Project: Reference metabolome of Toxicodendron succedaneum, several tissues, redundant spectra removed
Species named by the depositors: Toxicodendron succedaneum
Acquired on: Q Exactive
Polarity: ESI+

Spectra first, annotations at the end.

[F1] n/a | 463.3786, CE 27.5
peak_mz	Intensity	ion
139.076	100	C8H11O2+
445.368	37	C29H49O3+ (H2O lost)
127.076	37	C7H11O2+
57.071	29	C4H9+
463.379	28	C29H51O4+ (precursor)
69.071	24	C5H9+
71.086	20	C5H11+
81.071	17	C6H9+
347.330	16
417.372	16	C28H49O2+ (CH2O2 lost)
[F2] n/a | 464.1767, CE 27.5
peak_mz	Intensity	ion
135.044	100	C8H7O2+
153.055	59	C8H9O3+
277.034	14
131.049	11	C9H7O+
85.029	10	C4H5O2+
156.102	10	C8H14NO2+
138.055	8
97.029	6	C5H5O2+
62.061	5
127.039	5	C6H7O3+
[F3] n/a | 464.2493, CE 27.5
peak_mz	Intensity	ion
107.086	100	C8H11+
93.070	88	C7H9+
135.117	56	C10H15+
91.055	23	C7H7+
85.029	19	C4H5O2+
79.055	17	C6H7+
97.029	13	C5H5O2+
133.050	10	C5H9O4+
69.034	9	C4H5O+
73.029	9	C3H5O2+

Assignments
F1 (463.3786): Composition C29H51O4+; not identified further.
F2 (464.1767): C19H30NO12+; most likely C19H26O12 as [M+NH4]+. No structure assigned.
F3 (464.2493): [M+NH4]+ of C21H34O10; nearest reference CC1(C)C2CC=C(COC3OC(COC4OCC(O)(CO)C4O)C(O)C(O)C3O)C1C2, or a close isomer. Could also be [(1S,5R)-6,6-Dimethylbicyclo[3.1.1]hept-2-en-2-yl]methyl 6-O-alpha-L-arabinopyranosyl-beta-D-glucopyranoside (CC1(C)C2CC=C(COC3OC(COC4OCC(O)C(O)C4O)C(O)C(O)C3O)C1C2).
